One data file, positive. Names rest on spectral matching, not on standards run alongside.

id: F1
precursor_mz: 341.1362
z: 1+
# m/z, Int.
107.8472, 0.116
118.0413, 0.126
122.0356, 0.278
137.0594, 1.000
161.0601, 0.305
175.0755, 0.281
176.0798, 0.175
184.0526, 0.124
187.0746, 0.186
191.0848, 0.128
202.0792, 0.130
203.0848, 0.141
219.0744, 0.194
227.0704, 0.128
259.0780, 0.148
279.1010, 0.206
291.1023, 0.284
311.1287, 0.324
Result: Ion formula C20H21O5+; adduct and structure open. Retention time: 7.7 min.
Assigned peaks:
  m/z 118.0413 C8H6O+•
  m/z 122.0356 C7H6O2+•
  m/z 137.0594 C8H9O2+
  m/z 161.0601 C10H9O2+
  m/z 175.0755 C11H11O2+
  m/z 184.0526 C12H8O2+•
  m/z 187.0746 C12H11O2+
  m/z 191.0848 C15H11+
  m/z 203.0848 C16H11+
  m/z 227.0704 C14H11O3+
  m/z 279.1010 C18H15O3+ (loss of C2H6O2)
  m/z 291.1023 C19H15O3+ (loss of CH6O2)
  m/z 311.1287 C19H19O4+ (loss of CH2O)

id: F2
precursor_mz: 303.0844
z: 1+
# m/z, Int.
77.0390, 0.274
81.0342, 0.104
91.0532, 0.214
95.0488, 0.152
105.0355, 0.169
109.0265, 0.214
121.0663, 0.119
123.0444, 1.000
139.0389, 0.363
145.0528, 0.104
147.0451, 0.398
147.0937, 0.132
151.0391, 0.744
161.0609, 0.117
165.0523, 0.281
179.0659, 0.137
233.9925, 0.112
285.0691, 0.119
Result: Ion formula C16H15O6+; adduct and structure open. Retention time: 4.0 min.
Assigned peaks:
  m/z 77.0390 C6H5+
  m/z 81.0342 C5H5O+
  m/z 91.0532 C7H7+
  m/z 95.0488 C6H7O+
  m/z 123.0444 C7H7O2+
  m/z 139.0389 C7H7O3+
  m/z 151.0391 C8H7O3+

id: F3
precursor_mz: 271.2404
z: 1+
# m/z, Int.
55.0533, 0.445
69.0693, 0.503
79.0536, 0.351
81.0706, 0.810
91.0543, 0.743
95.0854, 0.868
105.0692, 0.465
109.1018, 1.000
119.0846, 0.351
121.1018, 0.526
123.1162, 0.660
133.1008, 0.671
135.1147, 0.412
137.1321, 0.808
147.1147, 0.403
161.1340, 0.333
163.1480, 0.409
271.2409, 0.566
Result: Ion formula C20H31+; adduct and structure open. Retention time: 25.1 min.
Assigned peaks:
  m/z 55.0533 C4H7+
  m/z 69.0693 C5H9+
  m/z 79.0536 C6H7+
  m/z 81.0706 C6H9+
  m/z 91.0543 C7H7+
  m/z 95.0854 C7H11+
  m/z 105.0692 C8H9+
  m/z 109.1018 C8H13+
  m/z 119.0846 C9H11+
  m/z 121.1018 C9H13+
  m/z 123.1162 C9H15+
  m/z 133.1008 C10H13+
  m/z 137.1321 C10H17+
  m/z 163.1480 C12H19+
  m/z 271.2409 C20H31+ precursor

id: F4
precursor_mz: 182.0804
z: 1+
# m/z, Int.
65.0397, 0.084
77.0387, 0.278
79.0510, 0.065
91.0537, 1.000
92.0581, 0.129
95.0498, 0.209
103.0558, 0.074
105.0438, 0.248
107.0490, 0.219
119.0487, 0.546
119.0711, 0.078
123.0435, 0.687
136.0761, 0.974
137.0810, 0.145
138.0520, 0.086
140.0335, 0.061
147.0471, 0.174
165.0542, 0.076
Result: Level 3: C9H11NO3 | [M+H]+ | Tyrosine or isomer | NC(Cc1ccc(O)cc1)C(=O)O. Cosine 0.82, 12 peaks. Retention time: 2.2 min.
Assigned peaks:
  m/z 77.0387 C6H5+
  m/z 91.0537 C7H7+ (loss of C2H5NO3)
  m/z 95.0498 C6H7O+ (loss of C3H5NO2)
  m/z 107.0490 C7H7O+ (loss of C2H5NO2)
  m/z 119.0487 C8H7O+ (loss of CH5NO2)
  m/z 123.0435 C7H7O2+ (loss of C2H5NO)
  m/z 136.0761 C8H10NO+ (loss of CH2O2)
  m/z 165.0542 C9H9O3+ (loss of NH3)

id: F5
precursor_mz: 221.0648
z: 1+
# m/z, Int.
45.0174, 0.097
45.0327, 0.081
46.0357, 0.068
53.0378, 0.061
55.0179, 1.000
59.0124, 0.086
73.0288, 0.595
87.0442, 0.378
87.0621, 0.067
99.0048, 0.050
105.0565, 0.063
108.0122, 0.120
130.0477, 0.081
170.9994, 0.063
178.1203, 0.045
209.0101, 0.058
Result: Likely formula C8H12O7 ([M+H]+, ion C8H13O7+). Retention time: 4.9 min.
Assigned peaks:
  m/z 45.0327 C2H5O+
  m/z 53.0378 C4H5+
  m/z 55.0179 C3H3O+
  m/z 59.0124 C2H3O2+
  m/z 73.0288 C3H5O2+
  m/z 87.0442 C4H7O2+

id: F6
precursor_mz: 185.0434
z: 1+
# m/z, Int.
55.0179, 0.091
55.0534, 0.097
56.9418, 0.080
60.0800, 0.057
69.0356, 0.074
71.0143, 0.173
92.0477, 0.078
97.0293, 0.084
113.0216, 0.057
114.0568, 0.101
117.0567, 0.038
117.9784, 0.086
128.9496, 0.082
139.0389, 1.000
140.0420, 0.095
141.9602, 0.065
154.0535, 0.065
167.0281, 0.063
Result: Likely formula C8H8O5 ([M+H]+, ion C8H9O5+). Retention time: 2.7 min.
Assigned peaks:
  m/z 55.0179 C3H3O+
  m/z 55.0534 C4H7+
  m/z 97.0293 C5H5O2+ (loss of C3H4O3)
  m/z 139.0389 C7H7O3+ (loss of CH2O2)

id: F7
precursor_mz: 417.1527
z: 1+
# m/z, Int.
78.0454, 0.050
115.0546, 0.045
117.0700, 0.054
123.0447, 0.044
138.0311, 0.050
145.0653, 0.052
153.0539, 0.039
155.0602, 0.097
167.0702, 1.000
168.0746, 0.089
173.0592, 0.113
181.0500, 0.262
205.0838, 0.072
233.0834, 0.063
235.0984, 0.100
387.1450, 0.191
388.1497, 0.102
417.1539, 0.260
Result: Ion formula C22H25O8+; adduct and structure open. Retention time: 6.5 min.
Assigned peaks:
  m/z 115.0546 C9H7+
  m/z 117.0700 C9H9+
  m/z 123.0447 C7H7O2+
  m/z 145.0653 C10H9O+
  m/z 167.0702 C9H11O3+
  m/z 173.0592 C11H9O2+
  m/z 181.0500 C9H9O4+
  m/z 387.1450 C21H23O7+ (loss of CH2O)
  m/z 388.1497 C21H24O7+•
  m/z 417.1539 C22H25O8+ precursor
Possible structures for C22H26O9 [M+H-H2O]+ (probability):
  Ciwujiatone, COc1cc(C(=O)C2COC(c3cc(OC)c(O)c(OC)c3)C2CO)cc(OC)c1O 34%
  not listed 66%

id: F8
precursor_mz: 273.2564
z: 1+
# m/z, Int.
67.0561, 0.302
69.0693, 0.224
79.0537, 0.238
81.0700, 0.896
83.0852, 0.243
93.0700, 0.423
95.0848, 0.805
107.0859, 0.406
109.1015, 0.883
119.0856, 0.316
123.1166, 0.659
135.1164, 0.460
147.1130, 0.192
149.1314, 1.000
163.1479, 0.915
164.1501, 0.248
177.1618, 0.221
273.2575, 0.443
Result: Ion formula C20H33+; adduct and structure open. Retention time: 25.0 min.
Assigned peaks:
  m/z 69.0693 C5H9+
  m/z 79.0537 C6H7+
  m/z 81.0700 C6H9+
  m/z 83.0852 C6H11+
  m/z 93.0700 C7H9+
  m/z 95.0848 C7H11+
  m/z 107.0859 C8H11+
  m/z 109.1015 C8H13+
  m/z 119.0856 C9H11+
  m/z 123.1166 C9H15+
  m/z 135.1164 C10H15+
  m/z 149.1314 C11H17+
  m/z 163.1479 C12H19+
  m/z 273.2575 C20H33+ precursor

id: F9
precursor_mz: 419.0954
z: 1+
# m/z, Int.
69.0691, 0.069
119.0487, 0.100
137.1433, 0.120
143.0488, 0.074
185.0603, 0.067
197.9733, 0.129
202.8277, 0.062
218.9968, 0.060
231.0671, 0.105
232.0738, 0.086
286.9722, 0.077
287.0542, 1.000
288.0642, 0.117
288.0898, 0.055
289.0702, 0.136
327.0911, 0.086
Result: Ion formula C20H19O10+; adduct and structure open. Retention time: 4.6 min.
Assigned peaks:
  m/z 69.0691 C5H9+
  m/z 119.0487 C8H7O+
  m/z 143.0488 C10H7O+
  m/z 185.0603 C12H9O2+
  m/z 287.0542 C15H11O6+
  m/z 289.0702 C15H13O6+

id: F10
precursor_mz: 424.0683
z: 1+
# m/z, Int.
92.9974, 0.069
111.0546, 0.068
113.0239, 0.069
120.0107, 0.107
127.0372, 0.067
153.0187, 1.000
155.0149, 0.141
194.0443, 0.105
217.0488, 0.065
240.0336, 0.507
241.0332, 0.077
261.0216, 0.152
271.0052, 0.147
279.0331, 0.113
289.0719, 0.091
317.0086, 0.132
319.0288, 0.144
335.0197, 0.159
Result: Likely formula C18H17NO9S ([M+H]+, ion C18H18NO9S+). Retention time: 5.0 min.
Assigned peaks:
  m/z 113.0239 C5H5O3+
  m/z 120.0107 C3H6NO2S+
  m/z 153.0187 C7H5O4+
  m/z 194.0443 C9H8NO4+
  m/z 217.0488 C12H9O4+
  m/z 241.0332 C10H9O7+
  m/z 261.0216 C13H9O4S+
  m/z 279.0331 C13H11O5S+
Possible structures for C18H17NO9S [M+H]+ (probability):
  NC(CSc1c(C2Oc3cc(O)cc(O)c3C(=O)C2O)ccc(O)c1O)C(=O)O (in silico) 11%
  NC(CSc1cc(C2Oc3cc(O)cc(O)c3C(=O)C2O)cc(O)c1O)C(=O)O (in silico) 3%
  not listed 86%

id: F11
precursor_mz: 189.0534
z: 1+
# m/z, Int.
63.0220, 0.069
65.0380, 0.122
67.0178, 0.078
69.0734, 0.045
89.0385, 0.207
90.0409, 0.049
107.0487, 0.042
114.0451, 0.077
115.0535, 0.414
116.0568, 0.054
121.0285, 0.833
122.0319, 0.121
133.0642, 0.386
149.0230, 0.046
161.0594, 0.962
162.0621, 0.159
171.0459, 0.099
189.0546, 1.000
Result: C11H8O3, [M+H]+: Plumbagin or an isomer (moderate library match). CC1=CC(=O)c2c(O)cccc2C1=O. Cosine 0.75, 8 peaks. Retention time: 13.6 min.
Assigned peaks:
  m/z 115.0535 C9H7+ (loss of C2H2O3)
  m/z 121.0285 C7H5O2+ (loss of C4H4O)
  m/z 133.0642 C9H9O+ (loss of C2O2)
  m/z 161.0594 C10H9O2+ (loss of CO)
  m/z 189.0546 C11H9O3+ precursor

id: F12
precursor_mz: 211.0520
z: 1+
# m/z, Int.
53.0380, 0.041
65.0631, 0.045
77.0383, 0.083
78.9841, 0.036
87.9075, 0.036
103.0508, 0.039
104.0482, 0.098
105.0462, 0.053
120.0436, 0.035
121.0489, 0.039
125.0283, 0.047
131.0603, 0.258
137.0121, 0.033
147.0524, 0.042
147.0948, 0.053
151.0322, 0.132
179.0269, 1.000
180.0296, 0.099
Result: Likely formula C9H10N2O2S ([M+H]+, ion C9H11N2O2S+). Retention time: 8.8 min.
Assigned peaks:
  m/z 53.0380 C4H5+
  m/z 77.0383 C6H5+
  m/z 131.0603 C8H7N2+ (loss of CH4O2S)
  m/z 151.0322 C7H7N2S+ (loss of C2H4O2)
  m/z 179.0269 C8H7N2OS+ (loss of CH4O)

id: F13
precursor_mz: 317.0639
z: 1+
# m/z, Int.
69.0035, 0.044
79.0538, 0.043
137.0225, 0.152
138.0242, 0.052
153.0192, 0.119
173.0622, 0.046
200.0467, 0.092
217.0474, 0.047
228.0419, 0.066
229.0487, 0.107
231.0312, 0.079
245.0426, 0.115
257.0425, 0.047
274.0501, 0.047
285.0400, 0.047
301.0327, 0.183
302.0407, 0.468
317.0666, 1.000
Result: Ion formula C16H13O7+; adduct and structure open. Retention time: 10.5 min.
Assigned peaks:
  m/z 79.0538 C6H7+
  m/z 137.0225 C7H5O3+
  m/z 200.0467 C12H8O3+•
  m/z 228.0419 C13H8O4+•
  m/z 229.0487 C13H9O4+ (loss of C3H4O3)
  m/z 285.0400 C15H9O6+ (loss of CH4O)
  m/z 301.0327 C15H9O7+ (loss of CH4)
  m/z 302.0407 C15H10O7+•
  m/z 317.0666 C16H13O7+ precursor

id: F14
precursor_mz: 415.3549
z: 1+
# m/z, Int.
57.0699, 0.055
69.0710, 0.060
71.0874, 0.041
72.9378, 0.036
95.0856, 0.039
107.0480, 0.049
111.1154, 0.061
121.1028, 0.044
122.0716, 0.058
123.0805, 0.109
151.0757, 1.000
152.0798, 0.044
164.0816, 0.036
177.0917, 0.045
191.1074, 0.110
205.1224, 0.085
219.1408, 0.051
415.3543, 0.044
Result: Ion formula C28H47O2+; adduct and structure open. Retention time: 24.8 min.
Assigned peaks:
  m/z 57.0699 C4H9+
  m/z 123.0805 C8H11O+
  m/z 151.0757 C9H11O2+
  m/z 177.0917 C11H13O2+
  m/z 191.1074 C12H15O2+
  m/z 205.1224 C13H17O2+
  m/z 415.3543 C28H47O2+ precursor
Possible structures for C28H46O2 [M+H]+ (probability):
  CC(C)=CCCC(C)CCCC(C)CCCC1(C)CCc2cc(O)c(C)c(C)c2O1 10%
  CC(=CCCC1(C)CCc2cc(O)c(C)c(C)c2O1)CCCC(C)CCCC(C)C 10%
  CC(=CCCC(C)CCCC1(C)CCc2cc(O)c(C)c(C)c2O1)CCCC(C)C 7%
  CC(=CCCC(C)CCCC1(C)CCc2c(C)c(O)cc(C)c2O1)CCCC(C)C 7%
  CC(C)=CCCC(C)CCCC(C)CCCC1(C)CCc2c(C)c(O)cc(C)c2O1 6%
  not listed 60%

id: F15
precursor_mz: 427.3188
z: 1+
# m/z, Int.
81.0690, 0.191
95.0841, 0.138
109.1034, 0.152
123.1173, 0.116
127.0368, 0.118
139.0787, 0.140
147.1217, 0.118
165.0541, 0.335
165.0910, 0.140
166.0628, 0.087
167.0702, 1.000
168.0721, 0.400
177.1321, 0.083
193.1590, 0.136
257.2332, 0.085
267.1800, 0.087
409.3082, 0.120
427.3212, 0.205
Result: Ion formula C28H43O3+; adduct and structure open. Retention time: 24.8 min.
Assigned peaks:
  m/z 81.0690 C6H9+
  m/z 123.1173 C9H15+
  m/z 165.0541 C9H9O3+
  m/z 165.0910 C10H13O2+
  m/z 167.0702 C9H11O3+
  m/z 193.1590 C13H21O+
  m/z 409.3082 C28H41O2+ (loss of H2O)
  m/z 427.3212 C28H43O3+ precursor

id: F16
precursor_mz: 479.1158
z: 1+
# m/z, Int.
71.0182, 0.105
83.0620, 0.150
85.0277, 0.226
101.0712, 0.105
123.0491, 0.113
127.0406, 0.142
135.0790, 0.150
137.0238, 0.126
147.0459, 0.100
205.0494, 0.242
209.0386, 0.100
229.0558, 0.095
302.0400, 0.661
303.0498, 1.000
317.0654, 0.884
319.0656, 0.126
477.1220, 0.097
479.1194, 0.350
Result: Ion formula C22H23O12+; adduct and structure open. Retention time: 8.5 min.
Assigned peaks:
  m/z 85.0277 C4H5O2+
  m/z 137.0238 C7H5O3+
  m/z 205.0494 C11H9O4+
  m/z 229.0558 C6H13O9+
  m/z 303.0498 C15H11O7+
  m/z 317.0654 C16H13O7+
  m/z 319.0656 C12H15O10+
  m/z 479.1194 C22H23O12+ precursor

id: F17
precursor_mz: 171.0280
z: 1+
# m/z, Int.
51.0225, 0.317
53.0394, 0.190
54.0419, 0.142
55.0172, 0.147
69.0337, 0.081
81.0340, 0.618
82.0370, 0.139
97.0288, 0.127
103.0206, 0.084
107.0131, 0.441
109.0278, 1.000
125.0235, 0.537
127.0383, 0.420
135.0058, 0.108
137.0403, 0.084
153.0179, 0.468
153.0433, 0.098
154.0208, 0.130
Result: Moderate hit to Gallic acid, O=C(O)c1cc(O)c(O)c(O)c1; C7H6O5 as [M+H]+. The formula is firmer than the structure. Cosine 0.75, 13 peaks. Retention time: 2.3 min.
Assigned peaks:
  m/z 53.0394 C4H5+
  m/z 55.0172 C3H3O+
  m/z 69.0337 C4H5O+
  m/z 81.0340 C5H5O+ (loss of C2H2O4)
  m/z 97.0288 C5H5O2+ (loss of C2H2O3)
  m/z 109.0278 C6H5O2+ (loss of CH2O3)
  m/z 125.0235 C6H5O3+ (loss of CH2O2)
  m/z 127.0383 C6H7O3+ (loss of CO2)
  m/z 153.0179 C7H5O4+ (loss of H2O)

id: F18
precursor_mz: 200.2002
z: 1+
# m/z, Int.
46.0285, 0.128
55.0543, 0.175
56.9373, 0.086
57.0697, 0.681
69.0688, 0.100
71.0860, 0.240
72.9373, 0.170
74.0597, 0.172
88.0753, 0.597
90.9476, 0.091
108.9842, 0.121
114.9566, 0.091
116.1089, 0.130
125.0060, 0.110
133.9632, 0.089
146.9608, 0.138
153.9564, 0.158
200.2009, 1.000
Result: Likely formula C12H25NO ([M+H]+, ion C12H26NO+). Retention time: 17.8 min.
Assigned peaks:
  m/z 46.0285 CH4NO+
  m/z 55.0543 C4H7+
  m/z 57.0697 C4H9+
  m/z 69.0688 C5H9+
  m/z 71.0860 C5H11+
  m/z 74.0597 C3H8NO+
  m/z 88.0753 C4H10NO+
  m/z 200.2009 C12H26NO+ precursor
Possible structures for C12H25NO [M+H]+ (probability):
  Dodecanamide, CCCCCCCCCCCC(N)=O 36%
  not listed 64%

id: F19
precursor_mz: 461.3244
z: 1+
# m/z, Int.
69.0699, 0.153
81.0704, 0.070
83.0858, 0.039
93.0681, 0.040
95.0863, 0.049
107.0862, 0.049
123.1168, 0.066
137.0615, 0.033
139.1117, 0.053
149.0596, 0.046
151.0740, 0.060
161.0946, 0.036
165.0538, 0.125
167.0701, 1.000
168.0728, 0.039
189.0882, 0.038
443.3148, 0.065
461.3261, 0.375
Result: Ion formula C28H45O5+; adduct and structure open. Retention time: 20.6 min.
Assigned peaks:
  m/z 69.0699 C5H9+
  m/z 81.0704 C6H9+
  m/z 95.0863 C7H11+
  m/z 107.0862 C8H11+
  m/z 123.1168 C9H15+
  m/z 139.1117 C9H15O+
  m/z 149.0596 C9H9O2+
  m/z 165.0538 C9H9O3+
  m/z 167.0701 C9H11O3+
  m/z 443.3148 C28H43O4+ (loss of H2O)
  m/z 461.3261 C28H45O5+ precursor

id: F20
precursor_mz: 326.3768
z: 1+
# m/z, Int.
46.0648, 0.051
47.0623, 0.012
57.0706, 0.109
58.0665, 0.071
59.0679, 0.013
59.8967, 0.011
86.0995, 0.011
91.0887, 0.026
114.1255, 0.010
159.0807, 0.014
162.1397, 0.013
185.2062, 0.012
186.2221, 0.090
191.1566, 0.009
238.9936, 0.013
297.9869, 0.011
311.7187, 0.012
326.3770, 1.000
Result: Ion formula C22H48N+; adduct and structure open. Class: Organonitrogen compounds. Retention time: 18.1 min.
Assigned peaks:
  m/z 46.0648 C2H8N+
  m/z 57.0706 C4H9+
  m/z 186.2221 C12H28N+
  m/z 326.3770 C22H48N+ precursor

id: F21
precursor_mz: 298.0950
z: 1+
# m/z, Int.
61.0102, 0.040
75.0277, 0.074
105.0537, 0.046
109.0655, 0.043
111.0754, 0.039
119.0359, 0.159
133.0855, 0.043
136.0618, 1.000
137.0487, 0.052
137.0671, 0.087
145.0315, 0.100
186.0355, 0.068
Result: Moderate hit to 5'-methylthioadenosine, CSCC1OC(n2cnc3c(N)ncnc32)C(O)C1O; C11H15N5O3S as [M+H]+. The formula is firmer than the structure. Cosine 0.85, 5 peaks. Retention time: 3.8 min.
Assigned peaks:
  m/z 61.0102 C2H5S+
  m/z 119.0359 C5H3N4+
  m/z 136.0618 C5H6N5+

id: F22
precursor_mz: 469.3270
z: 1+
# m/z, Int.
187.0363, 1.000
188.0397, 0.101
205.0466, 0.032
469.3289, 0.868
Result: Ion formula C28H46NaO4+; adduct and structure open. This ion alone may not settle the call. Retention time: 26.0 min.
Assigned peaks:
  m/z 187.0363 C9H8NaO3+
  m/z 469.3289 C28H46NaO4+ precursor

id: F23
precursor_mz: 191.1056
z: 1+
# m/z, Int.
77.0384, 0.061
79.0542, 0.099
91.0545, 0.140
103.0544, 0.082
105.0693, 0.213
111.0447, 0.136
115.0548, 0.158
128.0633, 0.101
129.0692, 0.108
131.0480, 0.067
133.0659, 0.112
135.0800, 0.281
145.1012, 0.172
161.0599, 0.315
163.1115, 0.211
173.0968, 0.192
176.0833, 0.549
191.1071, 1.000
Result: Ion formula C12H15O2+; adduct and structure open. Retention time: 26.6 min.
Assigned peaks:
  m/z 77.0384 C6H5+
  m/z 79.0542 C6H7+
  m/z 91.0545 C7H7+
  m/z 103.0544 C8H7+ (loss of C4H8O2)
  m/z 105.0693 C8H9+ (loss of C4H6O2)
  m/z 111.0447 C6H7O2+ (loss of C6H8)
  m/z 115.0548 C9H7+ (loss of C3H8O2)
  m/z 129.0692 C10H9+ (loss of C2H6O2)
  m/z 135.0800 C9H11O+ (loss of C3H4O)
  m/z 145.1012 C11H13+ (loss of CH2O2)
  m/z 161.0599 C10H9O2+ (loss of C2H6)
  m/z 163.1115 C11H15O+ (loss of CO)
  m/z 173.0968 C12H13O+ (loss of H2O)
  m/z 176.0833 C11H12O2+•
  m/z 191.1071 C12H15O2+ precursor

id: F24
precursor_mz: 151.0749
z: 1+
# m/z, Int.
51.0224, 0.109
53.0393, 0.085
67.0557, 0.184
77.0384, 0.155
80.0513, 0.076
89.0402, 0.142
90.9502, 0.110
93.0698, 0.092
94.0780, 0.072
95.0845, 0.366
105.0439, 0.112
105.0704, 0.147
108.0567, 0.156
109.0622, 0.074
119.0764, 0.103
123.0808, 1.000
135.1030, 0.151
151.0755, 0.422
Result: Ion formula C9H11O2+; adduct and structure open. Retention time: 26.6 min.
Assigned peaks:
  m/z 51.0224 C4H3+
  m/z 53.0393 C4H5+ (loss of C5H6O2)
  m/z 77.0384 C6H5+ (loss of C3H6O2)
  m/z 93.0698 C7H9+ (loss of C2H2O2)
  m/z 95.0845 C7H11+ (loss of C2O2)
  m/z 105.0704 C8H9+ (loss of CH2O2)
  m/z 108.0567 C7H8O+•
  m/z 123.0808 C8H11O+ (loss of CO)
  m/z 151.0755 C9H11O2+ precursor
Possible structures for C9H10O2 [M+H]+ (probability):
  2-Ethyl-4-(2-furanyl)-2-propenal, CCC(C=O)=Cc1ccco1 10%
  2-(furan-3-ylmethylidene)butanal, CCC(C=O)=Cc1ccoc1 9%
  2-(2-methylpropylidene)cyclopent-4-ene-1,3-dione, CC(C)C=C1C(=O)C=CC1=O 4%
  not listed 77%

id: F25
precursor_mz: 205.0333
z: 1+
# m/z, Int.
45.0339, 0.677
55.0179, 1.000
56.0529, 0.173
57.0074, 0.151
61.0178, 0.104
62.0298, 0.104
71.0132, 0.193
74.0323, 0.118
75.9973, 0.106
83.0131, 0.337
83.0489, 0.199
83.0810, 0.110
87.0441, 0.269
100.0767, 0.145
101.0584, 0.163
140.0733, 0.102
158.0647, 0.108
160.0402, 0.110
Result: Ion formula C7H9O7+; adduct and structure open. Retention time: 2.2 min.
Assigned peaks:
  m/z 45.0339 C2H5O+
  m/z 55.0179 C3H3O+
  m/z 71.0132 C3H3O2+
  m/z 83.0131 C4H3O2+
  m/z 83.0489 C5H7O+
  m/z 87.0441 C4H7O2+
Possible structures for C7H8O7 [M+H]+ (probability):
  CC1=C(OOC(=O)O)C(=O)C(O)CO1 19%
  not listed 81%

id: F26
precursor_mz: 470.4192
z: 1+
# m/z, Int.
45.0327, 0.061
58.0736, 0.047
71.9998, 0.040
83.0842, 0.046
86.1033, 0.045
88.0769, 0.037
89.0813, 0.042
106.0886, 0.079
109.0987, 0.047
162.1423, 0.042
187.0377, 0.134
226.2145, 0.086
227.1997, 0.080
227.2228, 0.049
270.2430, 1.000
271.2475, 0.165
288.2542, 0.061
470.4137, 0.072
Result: Ion formula C28H56NO4+; adduct and structure open. Retention time: 26.2 min.
Assigned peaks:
  m/z 45.0327 C2H5O+
  m/z 227.1997 C14H27O2+
  m/z 270.2430 C16H32NO2+
  m/z 288.2542 C16H34NO3+

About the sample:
Instrument: Bruker Daltonics maXis series
Preparation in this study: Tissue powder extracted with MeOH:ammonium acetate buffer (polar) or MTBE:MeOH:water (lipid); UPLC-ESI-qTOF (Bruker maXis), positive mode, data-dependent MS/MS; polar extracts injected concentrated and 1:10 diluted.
Method: concentrated injection, positive mode
Run type: pooled QC
Title: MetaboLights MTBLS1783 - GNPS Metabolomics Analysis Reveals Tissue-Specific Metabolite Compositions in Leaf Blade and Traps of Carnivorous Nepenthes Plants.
